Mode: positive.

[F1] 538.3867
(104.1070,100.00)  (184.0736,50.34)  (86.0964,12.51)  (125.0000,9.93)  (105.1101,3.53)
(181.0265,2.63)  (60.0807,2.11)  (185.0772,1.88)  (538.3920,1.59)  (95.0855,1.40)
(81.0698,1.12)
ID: Lipid: LPC 19:0 (C27H56NO7P, [M+H]+). Branching and the place of the chain on the backbone are not determined. Retention time: 18.7 min.
Assigned peaks: 538.3920 C27H57NO7P+ precursor; 184.0736 C5H15NO4P+; 125.0000 C2H6O4P+; 104.1070 C5H14NO+; 86.0964 C5H12N+

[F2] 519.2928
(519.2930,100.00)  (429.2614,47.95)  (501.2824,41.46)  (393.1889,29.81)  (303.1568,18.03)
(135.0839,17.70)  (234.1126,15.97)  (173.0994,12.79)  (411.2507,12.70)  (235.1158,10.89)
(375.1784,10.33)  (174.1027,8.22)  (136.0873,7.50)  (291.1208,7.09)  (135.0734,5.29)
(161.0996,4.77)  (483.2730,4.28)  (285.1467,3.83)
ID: Likely formula C27H44O8 ([M+Na]+, ion C27H44NaO8+). Retention time: 18.4 min.
Assigned peaks: 519.2930 C27H44NaO8+ precursor; 501.2824 C27H42NaO7+ loss of H2O; 429.2614 C24H38NaO5+ loss of C3H6O3; 411.2507 C24H36NaO4+; 393.1889 C19H30NaO7+; 375.1784 C19H28NaO6+; 303.1568 C16H24NaO4+; 291.1208 C14H20NaO5+; 285.1467 C16H22NaO3+

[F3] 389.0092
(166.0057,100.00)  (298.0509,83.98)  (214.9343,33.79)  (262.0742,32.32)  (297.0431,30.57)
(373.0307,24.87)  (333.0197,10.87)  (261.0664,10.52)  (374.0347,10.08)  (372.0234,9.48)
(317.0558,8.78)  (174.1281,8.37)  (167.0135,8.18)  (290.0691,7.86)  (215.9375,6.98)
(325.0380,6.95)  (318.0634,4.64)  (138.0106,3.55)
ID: Likely formula C18H10Cl2N2O4 ([M+H]+, ion C18H11Cl2N2O4+). Retention time: 16.3 min.
Assigned peaks: 333.0197 C16H11Cl2N2O2+ loss of C2O2; 325.0380 C17H10ClN2O3+ loss of CHClO; 298.0509 C16H11ClN2O2+•; 297.0431 C16H10ClN2O2+ loss of C2HClO2; 262.0742 C16H10N2O2+•; 261.0664 C16H9N2O2+; 166.0057 C8H5ClNO+

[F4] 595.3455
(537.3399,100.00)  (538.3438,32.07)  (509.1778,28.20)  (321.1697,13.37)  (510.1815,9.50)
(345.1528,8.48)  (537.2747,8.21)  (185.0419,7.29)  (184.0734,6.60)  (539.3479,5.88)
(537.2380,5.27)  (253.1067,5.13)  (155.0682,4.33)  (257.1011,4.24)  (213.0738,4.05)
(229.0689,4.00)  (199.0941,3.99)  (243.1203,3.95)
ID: Likely formula C30H52O10 ([M+Na]+, ion C30H52NaO10+). Retention time: 18.8 min.
Structure candidates for C30H52O10 [M+Na]+, most likely first: CCCCCCCCc1ccc(OCCOCCOCCOCCOCCOCCOCCOCC(=O)O)cc1: 34%; CC(C)(C)CC(C)(C)c1ccc(OCCOCCOCCOCCOCCOCCOCCOCC(=O)O)cc1 (in silico): 10%; something else: 56%
Assigned peaks: 537.3399 C28H50NaO8+ loss of C2H2O2; 345.1528 C14H26NaO8+; 321.1697 C18H25O5+; 257.1011 C12H17O6+; 253.1067 C13H17O5+; 229.0689 C8H14NaO6+; 213.0738 C8H14NaO5+; 185.0419 C6H10NaO5+; 155.0682 C6H12NaO3+

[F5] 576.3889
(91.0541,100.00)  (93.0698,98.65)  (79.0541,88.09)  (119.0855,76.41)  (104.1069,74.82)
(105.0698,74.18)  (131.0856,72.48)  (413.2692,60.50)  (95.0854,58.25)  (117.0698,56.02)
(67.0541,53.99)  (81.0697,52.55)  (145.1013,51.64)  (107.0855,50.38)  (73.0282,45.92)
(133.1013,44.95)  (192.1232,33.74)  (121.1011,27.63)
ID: Composition C33H54NO7+; not identified further. Retention time: 17.3 min.
Assigned peaks: 413.2692 C26H37O4+; 192.1232 C8H18NO4+; 145.1013 C11H13+; 133.1013 C10H13+; 131.0856 C10H11+; 121.1011 C9H13+; 119.0855 C9H11+; 117.0698 C9H9+; 107.0855 C8H11+; 105.0698 C8H9+; 104.1069 C5H14NO+; 95.0854 C7H11+; 93.0698 C7H9+; 91.0541 C7H7+; 81.0697 C6H9+; 79.0541 C6H7+; 73.0282 C3H5O2+; 67.0541 C5H7+

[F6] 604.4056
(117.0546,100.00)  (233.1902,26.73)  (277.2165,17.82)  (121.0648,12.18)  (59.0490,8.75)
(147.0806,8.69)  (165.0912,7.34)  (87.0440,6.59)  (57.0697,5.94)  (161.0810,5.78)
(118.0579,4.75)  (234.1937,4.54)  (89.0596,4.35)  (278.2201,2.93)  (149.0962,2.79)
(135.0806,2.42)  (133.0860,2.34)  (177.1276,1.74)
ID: Likely formula C31H54O10 ([M+NH4]+, ion C31H58NO10+). Likely class: Benzene and substituted derivatives. Retention time: 19.6 min.
Structure candidates for C31H54O10 [M+NH4]+, most likely first: COC(=O)COCCOCCOCCOCCOCCOCCOCCOc1ccc(C(C)(C)CC(C)(C)C)cc1 (in silico): 17%; CCCCCCCCc1ccc(OCCOCCOCCOCCOCCOCCOCCOCC(=O)OC)cc1: 10%; something else: 73%
Assigned peaks: 277.2165 C18H29O2+; 233.1902 C16H25O+; 165.0912 C10H13O2+; 161.0810 C7H13O4+; 147.0806 C10H11O+; 121.0648 C8H9O+; 117.0546 C5H9O3+; 89.0596 C4H9O2+; 87.0440 C4H7O2+; 59.0490 C3H7O+; 57.0697 C4H9+

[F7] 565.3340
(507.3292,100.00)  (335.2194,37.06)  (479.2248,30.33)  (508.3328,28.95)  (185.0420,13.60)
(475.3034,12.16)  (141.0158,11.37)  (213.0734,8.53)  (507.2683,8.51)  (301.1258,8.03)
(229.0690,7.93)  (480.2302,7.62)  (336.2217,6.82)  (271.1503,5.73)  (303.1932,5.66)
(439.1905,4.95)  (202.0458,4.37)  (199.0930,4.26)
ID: Likely formula C29H50O9 ([M+Na]+, ion C29H50NaO9+). Likely class: Benzene and substituted derivatives. Retention time: 19.4 min.
Structure candidates for C29H50O9 [M+Na]+, most likely first: CCCCCCC(C)(C)c1ccc(OCCOCCOCCOCCOCCOCCOCC(=O)O)cc1 (in silico): 9%; CCC(C)CCC(CC)c1ccc(OCCOCCOCCOCCOCCOCCOCC(=O)O)cc1: 5%; something else: 86%
Assigned peaks: 507.3292 C27H48NaO7+ loss of C2H2O2; 479.2248 C23H36NaO9+ loss of C6H14; 475.3034 C26H44NaO6+ loss of C3H6O3; 335.2194 C18H32NaO4+; 303.1932 C17H28NaO3+; 301.1258 C12H22NaO7+; 229.0690 C8H14NaO6+; 213.0734 C8H14NaO5+; 185.0420 C6H10NaO5+; 141.0158 C4H6NaO4+

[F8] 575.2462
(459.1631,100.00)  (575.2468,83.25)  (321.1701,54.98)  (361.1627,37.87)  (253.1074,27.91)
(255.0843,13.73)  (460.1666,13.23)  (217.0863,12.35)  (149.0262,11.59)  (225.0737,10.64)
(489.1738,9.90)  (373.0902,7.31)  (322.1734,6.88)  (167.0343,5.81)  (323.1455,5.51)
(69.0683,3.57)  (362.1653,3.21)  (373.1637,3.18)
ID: Likely formula C28H40O11 ([M+Na]+, ion C28H40NaO11+). Retention time: 17.0 min.
Assigned peaks: 575.2468 C28H40NaO11+ precursor; 489.1738 C23H30NaO10+ loss of C5H10O; 459.1631 C22H28NaO9+; 373.0902 C17H18NaO8+; 361.1627 C18H26NaO6+; 323.1455 C15H24NaO6+; 321.1701 C18H25O5+; 255.0843 C10H16NaO6+; 253.1074 C13H17O5+; 225.0737 C9H14NaO5+; 217.0863 C13H13O3+; 167.0343 C8H7O4+

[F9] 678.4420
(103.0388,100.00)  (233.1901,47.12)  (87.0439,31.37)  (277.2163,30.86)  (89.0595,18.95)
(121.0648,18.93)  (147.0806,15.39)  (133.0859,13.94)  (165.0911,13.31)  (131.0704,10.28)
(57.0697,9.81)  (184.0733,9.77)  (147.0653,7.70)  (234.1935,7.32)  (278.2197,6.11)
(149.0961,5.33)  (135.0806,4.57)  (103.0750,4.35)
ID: Likely formula C34H60O12 ([M+NH4]+, ion C34H64NO12+). Retention time: 18.8 min.
Structure candidates for C34H60O12 [M+NH4]+, most likely first: CC(C)(C)CC(C)(C)c1ccc(OCCOCCOCCOCCOCCOCCOCCOCCOCCOCC(=O)O)cc1 (in silico): 13%; CCCCCCCCc1ccc(OCCOCCOCCOCCOCCOCCOCCOCCOCCOCC(=O)O)cc1: 9%; something else: 78%
Assigned peaks: 277.2163 C18H29O2+; 233.1901 C16H25O+; 165.0911 C10H13O2+; 149.0961 C10H13O+; 147.0806 C10H11O+; 147.0653 C6H11O4+; 135.0806 C9H11O+; 133.0859 C6H13O3+; 131.0704 C6H11O3+; 121.0648 C8H9O+; 103.0750 C5H11O2+; 103.0388 C4H7O3+; 89.0595 C4H9O2+; 87.0439 C4H7O2+; 57.0697 C4H9+

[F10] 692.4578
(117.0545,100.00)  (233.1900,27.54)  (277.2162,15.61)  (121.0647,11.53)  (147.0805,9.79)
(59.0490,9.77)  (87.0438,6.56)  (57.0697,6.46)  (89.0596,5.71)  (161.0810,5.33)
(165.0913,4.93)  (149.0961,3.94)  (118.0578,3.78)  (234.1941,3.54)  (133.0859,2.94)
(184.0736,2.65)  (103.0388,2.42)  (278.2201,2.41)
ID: Likely formula C35H62O12 ([M+NH4]+, ion C35H66NO12+). Likely class: Benzene and substituted derivatives. Retention time: 19.5 min.
Structure candidates for C35H62O12 [M+NH4]+, most likely first: COC(=O)COCCOCCOCCOCCOCCOCCOCCOCCOCCOc1ccc(C(C)(C)CC(C)(C)C)cc1 (in silico): 20%; CCCCCCCCc1ccc(OCCOCCOCCOCCOCCOCCOCCOCCOCCOCC(=O)OC)cc1: 6%; something else: 74%
Assigned peaks: 277.2162 C18H29O2+; 233.1900 C16H25O+; 165.0913 C10H13O2+; 161.0810 C7H13O4+; 147.0805 C10H11O+; 121.0647 C8H9O+; 117.0545 C5H9O3+; 89.0596 C4H9O2+; 87.0438 C4H7O2+; 59.0490 C3H7O+; 57.0697 C4H9+

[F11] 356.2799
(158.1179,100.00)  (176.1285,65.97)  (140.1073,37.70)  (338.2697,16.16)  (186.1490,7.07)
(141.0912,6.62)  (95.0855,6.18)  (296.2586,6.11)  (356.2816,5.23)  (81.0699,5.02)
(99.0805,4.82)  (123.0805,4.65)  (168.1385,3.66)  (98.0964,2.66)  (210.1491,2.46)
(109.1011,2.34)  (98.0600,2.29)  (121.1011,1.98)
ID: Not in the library, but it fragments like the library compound (CC(C)CC1NC(=O)CCCCCCCC(C)OC(=O)CC1O) offset by +28.0313 = +C2H4. So [M+H]+ of C20H37NO4. The link is tentative. Retention time: 17.5 min.
Assigned peaks: 356.2816 C20H38NO4+ precursor; 338.2697 C20H36NO3+ loss of H2O; 186.1490 C10H20NO2+; 176.1285 C8H18NO3+; 168.1385 C10H18NO+; 158.1179 C8H16NO2+; 140.1073 C8H14NO+; 123.0805 C8H11O+

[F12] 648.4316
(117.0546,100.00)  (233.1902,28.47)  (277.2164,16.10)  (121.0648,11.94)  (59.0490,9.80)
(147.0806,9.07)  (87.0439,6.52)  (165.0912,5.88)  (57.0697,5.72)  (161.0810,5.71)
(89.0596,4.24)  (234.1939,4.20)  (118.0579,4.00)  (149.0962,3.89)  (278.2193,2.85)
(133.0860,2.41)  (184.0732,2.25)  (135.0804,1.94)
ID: Likely formula C33H58O11 ([M+NH4]+, ion C33H62NO11+). Likely class: Benzene and substituted derivatives. Retention time: 19.6 min.
Structure candidates for C33H58O11 [M+NH4]+, most likely first: COC(=O)COCCOCCOCCOCCOCCOCCOCCOCCOc1ccc(C(C)(C)CC(C)(C)C)cc1 (in silico): 19%; CCCCCCCCc1ccc(OCCOCCOCCOCCOCCOCCOCCOCCOCC(=O)OC)cc1: 4%; something else: 77%
Assigned peaks: 277.2164 C18H29O2+; 233.1902 C16H25O+; 165.0912 C10H13O2+; 161.0810 C7H13O4+; 147.0806 C10H11O+; 121.0648 C8H9O+; 117.0546 C5H9O3+; 89.0596 C4H9O2+; 87.0439 C4H7O2+; 59.0490 C3H7O+; 57.0697 C4H9+

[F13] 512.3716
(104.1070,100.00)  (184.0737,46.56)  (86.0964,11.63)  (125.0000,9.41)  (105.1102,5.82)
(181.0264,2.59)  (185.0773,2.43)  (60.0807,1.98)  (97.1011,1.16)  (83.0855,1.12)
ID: Composition C25H55NO7P+; not identified further. Likely class: Glycerophospholipids. Retention time: 18.1 min.
Assigned peaks: 184.0737 C5H15NO4P+; 125.0000 C2H6O4P+; 104.1070 C5H14NO+; 86.0964 C5H12N+

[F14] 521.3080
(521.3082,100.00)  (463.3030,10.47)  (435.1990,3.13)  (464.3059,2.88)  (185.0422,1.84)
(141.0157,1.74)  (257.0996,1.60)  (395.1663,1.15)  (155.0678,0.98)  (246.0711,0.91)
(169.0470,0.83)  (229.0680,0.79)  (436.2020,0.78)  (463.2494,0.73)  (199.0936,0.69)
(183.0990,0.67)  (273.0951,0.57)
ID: Likely formula C27H46O8 ([M+Na]+, ion C27H46NaO8+). Likely class: Benzene and substituted derivatives. Retention time: 19.4 min.
Assigned peaks: 521.3082 C27H46NaO8+ precursor; 463.3030 C25H44NaO6+ loss of C2H2O2; 435.1990 C21H32NaO8+ loss of C6H14; 273.0951 C10H18NaO7+; 257.0996 C10H18NaO6+; 229.0680 C8H14NaO6+; 199.0936 C8H16NaO4+; 185.0422 C6H10NaO5+; 183.0990 C8H16NaO3+; 169.0470 C6H10NaO4+; 155.0678 C6H12NaO3+; 141.0157 C4H6NaO4+

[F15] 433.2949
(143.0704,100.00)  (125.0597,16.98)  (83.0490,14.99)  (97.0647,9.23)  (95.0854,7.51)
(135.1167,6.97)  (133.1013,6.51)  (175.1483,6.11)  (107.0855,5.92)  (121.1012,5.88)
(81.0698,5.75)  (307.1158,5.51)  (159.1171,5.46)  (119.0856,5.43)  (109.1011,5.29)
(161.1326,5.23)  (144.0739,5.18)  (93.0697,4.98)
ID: Composition C26H41O5+; not identified further. Retention time: 19.6 min.
Assigned peaks: 175.1483 C13H19+; 161.1326 C12H17+; 159.1171 C12H15+; 143.0704 C7H11O3+; 135.1167 C10H15+; 133.1013 C10H13+; 125.0597 C7H9O2+; 121.1012 C9H13+; 119.0856 C9H11+; 109.1011 C8H13+; 107.0855 C8H11+; 97.0647 C6H9O+; 95.0854 C7H11+; 93.0697 C7H9+; 83.0490 C5H7O+; 81.0698 C6H9+

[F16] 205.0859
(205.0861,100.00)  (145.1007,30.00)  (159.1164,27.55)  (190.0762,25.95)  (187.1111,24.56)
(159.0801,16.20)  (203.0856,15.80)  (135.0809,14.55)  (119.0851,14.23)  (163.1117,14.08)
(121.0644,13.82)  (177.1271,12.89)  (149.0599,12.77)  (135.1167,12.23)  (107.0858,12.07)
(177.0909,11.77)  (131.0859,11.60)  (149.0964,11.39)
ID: Composition C12H13O3+; not identified further. May be an in-source fragment. Retention time: 19.3 min.
Assigned peaks: 205.0861 C12H13O3+ precursor; 177.0909 C11H13O2+ loss of CO; 159.0801 C11H11O+ loss of CH2O2; 149.0964 C10H13O+ loss of C2O2; 149.0599 C9H9O2+ loss of C3H4O; 135.0809 C9H11O+ loss of C3H2O2; 131.0859 C10H11+ loss of C2H2O3; 121.0644 C8H9O+ loss of C4H4O2; 119.0851 C9H11+ loss of C3H2O3; 107.0858 C8H11+ loss of C4H2O3

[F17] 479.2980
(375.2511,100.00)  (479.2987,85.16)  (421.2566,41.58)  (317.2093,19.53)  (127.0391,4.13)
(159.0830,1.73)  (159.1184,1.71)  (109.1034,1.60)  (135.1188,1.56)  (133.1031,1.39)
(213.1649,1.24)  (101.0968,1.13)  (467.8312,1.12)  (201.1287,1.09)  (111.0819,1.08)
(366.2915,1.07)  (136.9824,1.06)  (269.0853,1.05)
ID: Likely formula C25H44O7 ([M+Na]+, ion C25H44NaO7+). Retention time: 19.0 min.
Assigned peaks: 479.2987 C25H44NaO7+ precursor; 421.2566 C22H38NaO6+ loss of C3H6O; 375.2511 C21H36NaO4+; 317.2093 C18H30NaO3+; 127.0391 C6H7O3+

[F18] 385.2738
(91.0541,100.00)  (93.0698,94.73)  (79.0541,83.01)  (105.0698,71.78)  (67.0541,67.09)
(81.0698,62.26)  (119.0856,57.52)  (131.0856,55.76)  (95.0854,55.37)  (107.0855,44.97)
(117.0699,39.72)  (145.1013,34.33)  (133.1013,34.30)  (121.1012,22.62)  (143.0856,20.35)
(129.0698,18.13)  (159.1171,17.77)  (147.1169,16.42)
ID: Composition C25H37O3+; not identified further. Retention time: 17.6 min.
Assigned peaks: 159.1171 C12H15+; 147.1169 C11H15+; 145.1013 C11H13+; 143.0856 C11H11+; 133.1013 C10H13+; 131.0856 C10H11+; 129.0698 C10H9+; 121.1012 C9H13+; 119.0856 C9H11+; 117.0699 C9H9+; 107.0855 C8H11+; 105.0698 C8H9+; 95.0854 C7H11+; 93.0698 C7H9+; 91.0541 C7H7+; 81.0698 C6H9+; 79.0541 C6H7+; 67.0541 C5H7+

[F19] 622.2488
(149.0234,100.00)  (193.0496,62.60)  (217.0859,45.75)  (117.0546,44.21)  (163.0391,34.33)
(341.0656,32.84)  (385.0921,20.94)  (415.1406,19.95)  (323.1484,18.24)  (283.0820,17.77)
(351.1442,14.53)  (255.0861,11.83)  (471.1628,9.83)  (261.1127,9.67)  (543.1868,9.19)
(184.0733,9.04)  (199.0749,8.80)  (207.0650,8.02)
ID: Likely formula C30H36O13 ([M+NH4]+, ion C30H40NO13+). Likely class: Carboxylic acids and derivatives. Retention time: 17.1 min.
Assigned peaks: 543.1868 C28H31O11+ loss of C2H9NO2; 385.0921 C20H17O8+; 351.1442 C18H23O7+; 341.0656 C18H13O7+; 323.1484 C17H23O6+; 283.0820 C13H15O7+; 261.1127 C15H17O4+; 255.0861 C12H15O6+; 217.0859 C13H13O3+; 207.0650 C11H11O4+; 199.0749 C13H11O2+; 193.0496 C10H9O4+; 163.0391 C9H7O3+; 149.0234 C8H5O3+; 117.0546 C5H9O3+

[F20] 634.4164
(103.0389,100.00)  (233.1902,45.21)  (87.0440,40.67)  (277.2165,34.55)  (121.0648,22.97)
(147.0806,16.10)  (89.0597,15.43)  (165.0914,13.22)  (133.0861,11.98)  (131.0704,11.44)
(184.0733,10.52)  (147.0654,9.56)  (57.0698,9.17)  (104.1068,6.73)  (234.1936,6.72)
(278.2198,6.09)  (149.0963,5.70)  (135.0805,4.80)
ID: Likely formula C32H56O11 ([M+NH4]+, ion C32H60NO11+). Likely class: Benzene and substituted derivatives. Retention time: 18.8 min.
Structure candidates for C32H56O11 [M+NH4]+, most likely first: CC(C)(C)CC(C)(C)c1ccc(OCCOCCOCCOCCOCCOCCOCCOCCOCC(=O)O)cc1 (in silico): 9%; CCCCCCCCc1ccccc1OCCOCCOCCOCCOCCOCCOCCOCCOCC(=O)O: 6%; CCCCCCCCc1ccc(OCCOCCOCCOCCOCCOCCOCCOCCOCC(=O)O)cc1: 3%; something else: 82%
Assigned peaks: 277.2165 C18H29O2+; 233.1902 C16H25O+; 184.0733 C9H12O4+•; 165.0914 C10H13O2+; 149.0963 C10H13O+; 147.0806 C10H11O+; 147.0654 C6H11O4+; 135.0805 C9H11O+; 133.0861 C6H13O3+; 131.0704 C6H11O3+; 121.0648 C8H9O+; 103.0389 C4H7O3+; 89.0597 C4H9O2+; 87.0440 C4H7O2+; 57.0698 C4H9+

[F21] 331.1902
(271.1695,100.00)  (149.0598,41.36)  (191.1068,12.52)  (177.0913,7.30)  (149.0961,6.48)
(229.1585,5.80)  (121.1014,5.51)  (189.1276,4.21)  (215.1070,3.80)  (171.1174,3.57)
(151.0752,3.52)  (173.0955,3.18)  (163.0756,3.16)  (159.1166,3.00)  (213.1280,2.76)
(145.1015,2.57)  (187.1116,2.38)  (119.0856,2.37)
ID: Composition C20H27O4+; not identified further. Retention time: 18.7 min.
Assigned peaks: 271.1695 C18H23O2+ loss of C2H4O2; 229.1585 C16H21O+; 191.1068 C12H15O2+; 189.1276 C13H17O+; 177.0913 C11H13O2+; 149.0961 C10H13O+; 149.0598 C9H9O2+; 121.1014 C9H13+

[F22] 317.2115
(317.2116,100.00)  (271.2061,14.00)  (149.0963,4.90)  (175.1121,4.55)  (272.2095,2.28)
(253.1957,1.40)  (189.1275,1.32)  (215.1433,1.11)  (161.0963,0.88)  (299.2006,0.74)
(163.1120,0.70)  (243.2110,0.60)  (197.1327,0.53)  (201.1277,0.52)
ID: Composition C20H29O3+; not identified further. Likely class: Prenol lipids. Retention time: 18.1 min.
Assigned peaks: 317.2116 C20H29O3+ precursor; 299.2006 C20H27O2+ loss of H2O; 271.2061 C19H27O+ loss of CH2O2; 253.1957 C19H25+ loss of CH2O2 + H2O; 243.2110 C18H27+ loss of C2H2O3; 215.1433 C15H19O+; 189.1275 C13H17O+; 175.1121 C12H15O+; 163.1120 C11H15O+; 161.0963 C11H13O+; 149.0963 C10H13O+

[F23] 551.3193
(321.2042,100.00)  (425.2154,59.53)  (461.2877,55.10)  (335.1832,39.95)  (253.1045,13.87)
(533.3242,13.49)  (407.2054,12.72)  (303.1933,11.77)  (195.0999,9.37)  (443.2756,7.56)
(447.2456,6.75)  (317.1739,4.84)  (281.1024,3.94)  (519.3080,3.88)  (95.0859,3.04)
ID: Likely formula C28H48O9 ([M+Na]+, ion C28H48NaO9+). Retention time: 18.2 min.
Assigned peaks: 461.2877 C25H42NaO6+ loss of C3H6O3; 443.2756 C25H40NaO5+; 425.2154 C20H34NaO8+; 407.2054 C20H32NaO7+; 335.1832 C17H28NaO5+; 321.2042 C17H30NaO4+; 303.1933 C17H28NaO3+; 253.1045 C11H18NaO5+; 195.0999 C9H16NaO3+

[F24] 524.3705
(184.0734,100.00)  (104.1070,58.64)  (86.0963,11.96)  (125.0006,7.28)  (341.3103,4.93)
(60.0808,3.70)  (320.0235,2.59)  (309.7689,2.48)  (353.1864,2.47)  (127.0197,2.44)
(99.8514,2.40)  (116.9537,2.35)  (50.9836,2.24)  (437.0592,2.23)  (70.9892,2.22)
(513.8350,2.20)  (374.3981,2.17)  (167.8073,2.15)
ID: Lipid: LPC 18:0 (C26H54NO7P, [M+H]+). Retention time: 19.3 min.
Assigned peaks: 184.0734 C5H15NO4P+; 125.0006 C2H6O4P+; 104.1070 C5H14NO+; 86.0963 C5H12N+

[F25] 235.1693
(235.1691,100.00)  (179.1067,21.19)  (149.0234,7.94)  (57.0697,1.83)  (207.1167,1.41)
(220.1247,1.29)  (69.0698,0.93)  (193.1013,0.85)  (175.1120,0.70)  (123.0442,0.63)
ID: Likely formula C15H22O2 ([M+H]+, ion C15H23O2+). Retention time: 18.6 min.
Structure candidates for C15H22O2 [M+H]+, most likely first: 3,5-Ditert-butyl-4-hydroxybenzaldehyde, CC(C)(C)c1cc(C=O)cc(C(C)(C)C)c1O: 50%; 3,5-Di-tert-butylsalicylaldehyde, CC(C)(C)c1cc(C=O)c(O)c(C(C)(C)C)c1: 18%; 3,5-Di-tert-butylbenzoic acid, CC(C)(C)c1cc(C(=O)O)cc(C(C)(C)C)c1: 4%; something else: 28%
Assigned peaks: 235.1691 C15H23O2+ precursor; 179.1067 C11H15O2+ loss of C4H8; 69.0698 C5H9+; 57.0697 C4H9+

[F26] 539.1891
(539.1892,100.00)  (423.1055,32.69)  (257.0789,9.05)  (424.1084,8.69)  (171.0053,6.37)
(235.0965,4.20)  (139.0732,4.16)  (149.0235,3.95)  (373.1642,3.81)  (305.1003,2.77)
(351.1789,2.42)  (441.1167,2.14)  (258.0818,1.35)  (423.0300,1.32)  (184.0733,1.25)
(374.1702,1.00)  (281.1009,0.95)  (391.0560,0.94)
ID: Likely formula C27H32O10 ([M+Na]+, ion C27H32NaO10+). Likely class: Benzene and substituted derivatives. Retention time: 16.9 min.
Assigned peaks: 539.1892 C27H32NaO10+ precursor; 423.1055 C21H20NaO8+; 373.1642 C21H25O6+; 305.1003 C14H18NaO6+; 257.0789 C13H14NaO4+; 235.0965 C13H15O4+; 149.0235 C8H5O3+; 139.0732 C6H12NaO2+

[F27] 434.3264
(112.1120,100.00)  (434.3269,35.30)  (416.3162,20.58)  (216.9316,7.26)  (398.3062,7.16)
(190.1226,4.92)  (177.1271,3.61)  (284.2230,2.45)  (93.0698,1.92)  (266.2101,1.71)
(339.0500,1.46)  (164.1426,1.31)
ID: Composition C26H44NO4+; not identified further. Likely class: Steroids and steroid derivatives. Retention time: 17.8 min.
Assigned peaks: 434.3269 C26H44NO4+ precursor; 416.3162 C26H42NO3+ loss of H2O; 398.3062 C26H40NO2+ loss of 2 H2O; 190.1226 C12H16NO+; 112.1120 C7H14N+

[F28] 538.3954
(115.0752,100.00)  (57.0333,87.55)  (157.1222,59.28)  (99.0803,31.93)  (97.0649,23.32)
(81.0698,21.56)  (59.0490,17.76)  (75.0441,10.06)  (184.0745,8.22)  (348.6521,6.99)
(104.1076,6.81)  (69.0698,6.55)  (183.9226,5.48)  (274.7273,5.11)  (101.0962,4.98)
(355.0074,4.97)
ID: Likely formula C27H52O9 ([M+NH4]+, ion C27H56NO9+). Likely class: Organooxygen compounds. Retention time: 18.3 min.
Assigned peaks: 157.1222 C9H17O2+; 115.0752 C6H11O2+; 101.0962 C6H13O+; 99.0803 C6H11O+; 97.0649 C6H9O+; 81.0698 C6H9+; 75.0441 C3H7O2+; 69.0698 C5H9+; 59.0490 C3H7O+; 57.0333 C3H5O+

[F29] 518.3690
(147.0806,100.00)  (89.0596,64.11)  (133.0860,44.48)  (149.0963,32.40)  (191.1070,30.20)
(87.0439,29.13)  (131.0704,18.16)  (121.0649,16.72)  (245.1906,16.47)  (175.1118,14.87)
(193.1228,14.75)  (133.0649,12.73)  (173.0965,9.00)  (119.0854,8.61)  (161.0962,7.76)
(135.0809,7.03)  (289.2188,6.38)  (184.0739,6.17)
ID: Likely formula C27H48O8 ([M+NH4]+, ion C27H52NO8+). Retention time: 16.3 min.
Assigned peaks: 245.1906 C17H25O+; 193.1228 C12H17O2+; 191.1070 C12H15O2+; 175.1118 C12H15O+; 173.0965 C12H13O+; 161.0962 C11H13O+; 149.0963 C10H13O+; 147.0806 C10H11O+; 135.0809 C9H11O+; 133.0649 C9H9O+; 131.0704 C6H11O3+; 121.0649 C8H9O+; 119.0854 C9H11+; 87.0439 C4H7O2+

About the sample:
Source given for the study: environmental samples
Mass spectrometer: Q Exactive
Preparation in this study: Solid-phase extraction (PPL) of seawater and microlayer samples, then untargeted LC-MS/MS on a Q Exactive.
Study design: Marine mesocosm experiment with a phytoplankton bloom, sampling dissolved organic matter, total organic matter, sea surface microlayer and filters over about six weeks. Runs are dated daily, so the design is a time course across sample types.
Extract: solid-phase extraction (PPL)
Material: total organic matter
Setting: seaspray mesocosm
Title: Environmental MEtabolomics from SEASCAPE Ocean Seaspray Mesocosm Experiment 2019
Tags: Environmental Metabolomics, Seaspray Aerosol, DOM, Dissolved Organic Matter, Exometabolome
